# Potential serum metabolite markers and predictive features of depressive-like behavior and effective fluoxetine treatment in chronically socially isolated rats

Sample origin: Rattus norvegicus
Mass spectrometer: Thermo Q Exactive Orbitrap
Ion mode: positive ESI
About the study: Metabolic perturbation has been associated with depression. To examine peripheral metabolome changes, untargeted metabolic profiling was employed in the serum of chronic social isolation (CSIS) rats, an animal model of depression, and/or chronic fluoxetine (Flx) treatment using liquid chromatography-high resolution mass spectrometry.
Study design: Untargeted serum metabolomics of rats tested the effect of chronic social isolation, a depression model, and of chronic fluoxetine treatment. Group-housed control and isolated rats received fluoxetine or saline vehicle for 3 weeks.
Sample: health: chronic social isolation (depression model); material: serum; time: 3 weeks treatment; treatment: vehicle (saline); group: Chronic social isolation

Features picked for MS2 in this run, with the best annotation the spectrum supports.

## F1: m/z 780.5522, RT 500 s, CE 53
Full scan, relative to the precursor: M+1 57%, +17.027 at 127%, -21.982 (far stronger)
moz=56.0500; ab=13; ion=C3H6N+ | moz=58.0655; ab=5; ion=C3H8N+
moz=59.0733; ab=1 | moz=60.0812; ab=22; ion=C3H10N+
moz=67.0544; ab=1 | moz=70.0654; ab=2
moz=71.0732; ab=69 | moz=86.0967; ab=92; ion=C5H12N+
moz=91.0546; ab=1 | moz=91.9523; ab=2
moz=98.9845; ab=100; ion=H4O4P+ | moz=104.1072; ab=7; ion=C5H14NO+
moz=116.9951; ab=2 | moz=125.0002; ab=54; ion=C2H6O4P+
moz=140.0112; ab=1 | moz=143.0104; ab=1
moz=184.0739; ab=39; ion=C5H15NO4P+ | moz=780.5552; ab=33; ion=precursor
Result: Composition C44H79NO8P+; not identified further. Class: Glycerophospholipids. Estimated probability 0.99.

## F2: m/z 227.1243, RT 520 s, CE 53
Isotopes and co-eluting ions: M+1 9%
moz=72.0450; ab=2 | moz=86.0716; ab=4; ion=C3H8N3+
moz=114.0666; ab=100; ion=C4H8N3O+ | moz=171.0715; ab=1
moz=172.0268; ab=1 | moz=200.9211; ab=1
Result: Composition C8H15N6O2+; not identified further. Estimated probability 0.98.

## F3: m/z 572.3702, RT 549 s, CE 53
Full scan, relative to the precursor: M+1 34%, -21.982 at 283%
moz=56.0500; ab=18; ion=C3H6N+ | moz=58.0655; ab=15; ion=C3H8N+
moz=59.0735; ab=4 | moz=60.0813; ab=56; ion=C3H10N+
moz=67.0544; ab=6; ion=C5H7+ | moz=70.0654; ab=6; ion=C4H8N+
moz=71.0732; ab=88 | moz=86.0967; ab=100; ion=C5H12N+
moz=87.0997; ab=5 | moz=91.0547; ab=8; ion=C7H7+
moz=91.9507; ab=11 | moz=95.0496; ab=4
moz=98.9845; ab=90; ion=H4O4P+ | moz=104.1072; ab=55; ion=C5H14NO+
moz=125.0003; ab=49; ion=C2H6O4P+ | moz=159.9893; ab=4
moz=184.0738; ab=39; ion=C5H15NO4P+ | moz=572.3715; ab=76; ion=precursor
Result: Composition C30H55NO7P+; not identified further. Class: Glycerophospholipids. Estimated probability 0.98.

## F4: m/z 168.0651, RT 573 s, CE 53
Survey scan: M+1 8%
moz=53.0390; ab=3; ion=C4H5+ | moz=80.0497; ab=38; ion=C5H6N+
moz=81.0334; ab=2; ion=C5H5O+ | moz=81.0572; ab=3
moz=89.0386; ab=4; ion=C7H5+ | moz=93.0575; ab=6; ion=C6H7N+•
moz=95.0366; ab=5; ion=C5H5NO+• | moz=97.0287; ab=4; ion=C5H5O2+
moz=108.0447; ab=26; ion=C6H6NO+ | moz=109.0525; ab=6; ion=C6H7NO+•
moz=110.0603; ab=9; ion=C6H8NO+ | moz=122.0603; ab=9; ion=C7H8NO+
moz=123.0682; ab=18; ion=C7H9NO+• | moz=124.0750; ab=3
moz=125.0475; ab=3 | moz=127.0127; ab=8
moz=153.0420; ab=7; ion=C7H7NO3+• | moz=168.0658; ab=100; ion=precursor
Result: Composition C8H10NO3+; not identified further. Estimated probability 1.00.

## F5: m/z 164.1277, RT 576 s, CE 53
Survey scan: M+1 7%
moz=53.9411; ab=1 | moz=56.0500; ab=5; ion=C3H6N+
moz=58.0656; ab=68; ion=C3H8N+ | moz=66.0211; ab=1
moz=72.0810; ab=1 | moz=74.0602; ab=2
moz=76.0760; ab=2 | moz=79.0928; ab=1
moz=84.0809; ab=1 | moz=88.0759; ab=31; ion=C4H10NO+
moz=90.0876; ab=1 | moz=91.9510; ab=1
moz=102.0916; ab=30; ion=C5H12NO+ | moz=118.0864; ab=2
moz=120.1023; ab=29; ion=C5H14NO2+ | moz=164.1286; ab=100; ion=precursor
Result: Composition C7H18NO3+; not identified further. Estimated probability 0.96.

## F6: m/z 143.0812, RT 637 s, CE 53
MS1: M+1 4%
moz=57.0278; ab=2 | moz=58.0656; ab=9; ion=C3H8N+
moz=59.0612; ab=2 | moz=70.0654; ab=100; ion=C4H8N+
moz=84.0811; ab=9; ion=C5H10N+ | moz=97.0763; ab=48; ion=C5H9N2+
moz=140.1474; ab=3 | moz=143.0818; ab=39; ion=precursor
Result: C6H11N2O2+; most likely C6H10N2O2 as [M+H]+. No structure assigned. Class: Carboxylic acids and derivatives. Estimated probability 0.84.
Possible structures for C6H10N2O2 [M+H]+ (probability): N=CN1CCCC1C(=O)O (in silico): 14%; 4,5,6,7-tetrahydro-1H-1,3-diazepine-7-carboxylic acid, O=C(O)C1CCCN=CN1: 4%; 1-methyl-5,6-dihydro-4H-pyrimidine-4-carboxylic acid, CN1C=NC(C(=O)O)CC1: 3%; other: 79%

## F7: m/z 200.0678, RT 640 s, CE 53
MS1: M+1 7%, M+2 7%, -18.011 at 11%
moz=56.9800; ab=10 | moz=61.0672; ab=10
moz=64.9675; ab=11 | moz=72.9313; ab=11
moz=140.9952; ab=67; ion=C4H6KO3+ | moz=200.0690; ab=100; ion=precursor
Result: Composition C7H15KNO3+; not identified further. Class: Organonitrogen compounds. This ion alone may not settle the call. Estimated probability 0.98.

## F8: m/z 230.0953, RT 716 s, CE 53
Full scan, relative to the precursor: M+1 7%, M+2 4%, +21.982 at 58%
moz=54.0343; ab=5; ion=C3H4N+ | moz=56.0499; ab=6; ion=C3H6N+
moz=58.0656; ab=5; ion=C3H8N+ | moz=58.9953; ab=4; ion=C2H3S+
moz=59.9907; ab=5; ion=CH2NS+ | moz=60.0812; ab=33; ion=C3H10N+ protonated trimethylamine
moz=67.0419; ab=24 | moz=68.0498; ab=28; ion=C4H6N+
moz=69.0576; ab=41 | moz=83.0607; ab=4; ion=C4H7N2+
moz=86.0061; ab=6; ion=C3H4NS+ | moz=93.0448; ab=3; ion=C5H5N2+
moz=94.0530; ab=9 | moz=100.0217; ab=13; ion=C4H6NS+
moz=114.0249; ab=5 | moz=127.0328; ab=100; ion=C5H7N2S+
moz=186.1062; ab=26; ion=C8H16N3S+ | moz=230.0961; ab=23; ion=precursor
Result: [M+H]+ of Ergothioneine (C9H15N3O2S); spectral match. C[N+](C)(C)C(Cc1c[nH]c(=S)[nH]1)C(=O)[O-] Isomers are not excluded. Compound class: Carboxylic acids and derivatives.

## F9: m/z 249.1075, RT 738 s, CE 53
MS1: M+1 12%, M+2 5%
moz=56.0499; ab=85; ion=C3H6N+ | moz=74.0603; ab=48; ion=C3H8NO+
moz=84.0447; ab=100; ion=C4H6NO+ | moz=102.0551; ab=19; ion=C4H8NO2+
moz=120.0660; ab=25; ion=C4H10NO3+ | moz=140.0704; ab=7; ion=C7H10NO2+
moz=155.1760; ab=8 | moz=249.1082; ab=16; ion=precursor
Result: C9H17N2O6+; most likely C9H16N2O6 as [M+H]+. No structure assigned. Class: Carboxylic acids and derivatives. Estimated probability 1.00.
Possible structures for C9H16N2O6 [M+H]+ (probability): gamma-glutamylthreonine, CC(O)C(NC(=O)CCC(N)C(=O)O)C(=O)O: 10%; Glu-Thr, CC(O)C(NC(=O)C(N)CCC(=O)O)C(=O)O: 8%; other: 82%

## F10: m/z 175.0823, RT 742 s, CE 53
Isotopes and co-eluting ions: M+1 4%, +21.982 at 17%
moz=53.0026; ab=19; ion=C3HO+ | moz=58.9950; ab=15
moz=60.0560; ab=100 | moz=60.0883; ab=14
moz=70.0290; ab=59; ion=C3H4NO+ | moz=70.0653; ab=26; ion=C4H8N+
moz=74.0239; ab=80; ion=C2H4NO2+ | moz=87.0556; ab=43; ion=C3H7N2O+
moz=88.0395; ab=41; ion=C3H6NO2+ | moz=99.0078; ab=22
moz=112.0517; ab=17; ion=C4H6N3O+ | moz=116.0347; ab=29; ion=C4H6NO3+
moz=134.0449; ab=16 | moz=175.0836; ab=35; ion=precursor
Result: Composition C5H11N4O3+; not identified further. Class: Carboxylic acids and derivatives. Estimated probability 0.99.
Possible structures for C5H10N4O3 [M+H]+ (probability): N=C(N)NC(=O)CC(N)C(=O)O (in silico): 8%; N=C(N)NC(CC(N)=O)C(=O)O (in silico): 8%; other: 84%

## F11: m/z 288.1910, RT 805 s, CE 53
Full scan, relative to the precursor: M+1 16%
moz=55.0546; ab=39; ion=C4H7+ | moz=56.0500; ab=20; ion=C3H6N+
moz=59.0496; ab=15; ion=C3H7O+ | moz=67.0545; ab=12; ion=C5H7+
moz=84.0811; ab=100; ion=C5H10N+ | moz=288.1929; ab=58; ion=precursor
Result: Tentative composition C13H26N3O4+. Estimated probability 0.84.
Possible structures for C13H25N3O4 [M+H]+ (probability): COCC(=O)NCC1OCC(NC2CCNCC2)C1O: 24%; other: 76%

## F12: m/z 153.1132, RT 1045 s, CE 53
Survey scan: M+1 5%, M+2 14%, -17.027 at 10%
moz=56.9360; ab=3 | moz=68.0498; ab=22; ion=C4H6N+
moz=90.9507; ab=3 | moz=95.0607; ab=100; ion=C5H7N2+
moz=112.0869; ab=4; ion=C5H10N3+ | moz=136.0879; ab=5; ion=C7H10N3+
moz=153.1137; ab=4; ion=precursor
Result: Composition C7H13N4+; not identified further. Estimated probability 1.00.

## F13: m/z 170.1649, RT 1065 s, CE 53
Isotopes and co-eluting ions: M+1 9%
moz=55.0546; ab=9; ion=C4H7+ | moz=56.0502; ab=12; ion=C3H6N+
moz=72.0811; ab=100; ion=C4H10N+ | moz=96.0685; ab=18
moz=99.0920; ab=94; ion=C5H11N2+ | moz=165.0769; ab=10
moz=170.1657; ab=24; ion=precursor
Result: C9H20N3+; most likely C9H19N3 as [M+H]+. No structure assigned. Estimated probability 0.85.

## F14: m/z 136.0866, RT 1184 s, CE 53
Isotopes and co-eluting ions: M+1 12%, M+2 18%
moz=51.0180; ab=4 | moz=68.0497; ab=22; ion=C4H6N+
moz=91.0544; ab=4 | moz=95.0607; ab=100; ion=C5H7N2+
moz=123.8500; ab=4 | moz=124.0910; ab=5
Result: Composition C7H10N3+; not identified further. Estimated probability 1.00.
